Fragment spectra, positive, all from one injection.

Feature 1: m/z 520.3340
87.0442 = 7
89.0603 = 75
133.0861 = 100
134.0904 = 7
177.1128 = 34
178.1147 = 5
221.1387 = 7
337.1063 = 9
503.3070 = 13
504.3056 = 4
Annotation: C22H46O12, seen as [M+NH4]+; assigned to undecaethylene glycol, OCCOCCOCCOCCOCCOCCOCCOCCOCCOCCOCCO. Class: Organooxygen compounds. Confidence 0.93. tR 191 s.
Fragment ions: 87.0442: C4H7O2+; 89.0603: C4H9O2+ (piece *CCOCCO); 133.0861: C6H13O3+ (piece *CCOCCOCCO); 177.1128: C8H17O4+ (piece *CCOCCOCCOCCO); 221.1387: C10H21O5+ (piece *CCOCCOCCOCCOCCO); 503.3070: C22H47O12+ (loss of NH3); 504.3056: C21H46NO12+ (loss of CH4)
Candidates for C22H46O12 [M+NH4]+, with the chance of each: undecaethylene glycol, OCCOCCOCCOCCOCCOCCOCCOCCOCCOCCOCCO: 93%; other: 7%

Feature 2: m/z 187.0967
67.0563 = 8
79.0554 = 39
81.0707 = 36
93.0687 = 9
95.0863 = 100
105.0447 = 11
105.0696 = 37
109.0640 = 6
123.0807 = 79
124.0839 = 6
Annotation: Ion C9H15O4+, likely [M+H]+ of C9H14O4; structure open. Confidence 0.99. tR 157 s.
Fragment ions: 79.0554: C6H7+; 81.0707: C6H9+; 93.0687: C7H9+ (loss of C2H6O4); 95.0863: C7H11+ (loss of C2H4O4); 105.0696: C8H9+ (loss of CH6O4); 109.0640: C7H9O+ (loss of C2H6O3); 123.0807: C8H11O+ (loss of CH2O2 + H2O)

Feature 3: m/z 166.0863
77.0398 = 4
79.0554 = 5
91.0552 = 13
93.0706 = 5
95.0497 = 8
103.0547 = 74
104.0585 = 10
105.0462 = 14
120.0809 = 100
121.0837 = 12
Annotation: [M+H]+, C9H11NO2, NC(Cc1ccccc1)C(=O)O, Phenylalanine [level 2]. tR 28 s.
Fragment ions: 79.0554: C6H7+ (piece *c1ccccc1); 91.0552: C7H7+ benzyl/tropylium; 93.0706: C7H9+ (piece *Cc1ccccc1); 95.0497: C6H7O+ (loss of C3H5NO); 103.0547: C8H7+ (loss of CH5NO2); 120.0809: C8H10N+ phenylalanine immonium

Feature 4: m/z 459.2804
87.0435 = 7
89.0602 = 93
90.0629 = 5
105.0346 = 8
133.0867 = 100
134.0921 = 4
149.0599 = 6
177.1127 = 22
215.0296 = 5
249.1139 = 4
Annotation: The ion is C20H43O11+. Class: Organooxygen compounds. Confidence 0.99. tR 185 s.
Fragment ions: 87.0435: C4H7O2+; 89.0602: C4H9O2+; 105.0346: C7H5O+; 133.0867: C6H13O3+; 149.0599: C9H9O2+; 177.1127: C8H17O4+; 249.1139: C14H17O4+

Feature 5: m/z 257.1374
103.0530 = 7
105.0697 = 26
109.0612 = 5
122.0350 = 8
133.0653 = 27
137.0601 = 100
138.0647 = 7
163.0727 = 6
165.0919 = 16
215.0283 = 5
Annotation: Ion C13H21O5+, likely [M+H]+ of C13H20O5; structure open. Confidence 0.99. tR 153 s.
Fragment ions: 103.0530: C8H7+; 105.0697: C8H9+; 133.0653: C9H9O+; 137.0601: C8H9O2+; 165.0919: C10H13O2+ (loss of C3H8O3)
Candidates for C13H20O5 [M+H]+, with the chance of each: 2-[4-(3-Hydroxypropyl)-2-methoxyphenoxy]-1,3-propanediol, COc1cc(CCCO)ccc1OC(CO)CO: 50%; other: 50%

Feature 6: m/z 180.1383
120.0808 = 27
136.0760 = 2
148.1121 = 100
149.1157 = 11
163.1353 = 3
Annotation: The ion is C11H18NO+. Confidence 1.00. tR 182 s.
Fragment ions: 120.0808: C8H10N+ (loss of C3H8O); 148.1121: C10H14N+ (loss of CH4O)

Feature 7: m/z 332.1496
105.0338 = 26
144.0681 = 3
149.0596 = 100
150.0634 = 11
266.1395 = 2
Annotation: C18H18O5, seen as [M+NH4]+; assigned to Diethylene glycol dibenzoate, O=C(OCCOCCOC(=O)c1ccccc1)c1ccccc1. Class: Benzene and substituted derivatives. Confidence 0.97. tR 45 s.
Fragment ions: 105.0338: C7H5O+ benzoyl; 149.0596: C9H9O2+ (piece *CCOC(=O)c1ccccc1)
Candidates for C18H18O5 [M+NH4]+, with the chance of each: Diethylene glycol dibenzoate, O=C(OCCOCCOC(=O)c1ccccc1)c1ccccc1: 97%; other: 3%

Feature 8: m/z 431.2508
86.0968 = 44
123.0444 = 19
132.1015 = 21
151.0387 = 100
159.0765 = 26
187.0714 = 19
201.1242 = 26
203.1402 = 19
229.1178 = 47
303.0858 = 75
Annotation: Ion C19H35N4O7+, likely [M+H]+ of C19H34N4O7; structure open. Confidence 0.99. tR 173 s.
Fragment ions: 86.0968: C5H12N+; 123.0444: C7H7O2+; 132.1015: C6H14NO2+; 151.0387: C8H7O3+; 159.0765: C6H11N2O3+; 187.0714: C7H11N2O4+; 201.1242: C9H17N2O3+; 203.1402: C9H19N2O3+; 229.1178: C10H17N2O4+

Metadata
Organism: Homo sapiens
Acquired on: maXis
Preparation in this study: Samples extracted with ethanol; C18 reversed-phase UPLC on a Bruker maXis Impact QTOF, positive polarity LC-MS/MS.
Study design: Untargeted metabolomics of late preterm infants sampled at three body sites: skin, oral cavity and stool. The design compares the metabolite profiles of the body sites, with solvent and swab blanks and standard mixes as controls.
Method: C18 RP-UPLC maXis Impact positive mode
Clinical group: healthy late preterm infant
Material: oral cavity swab
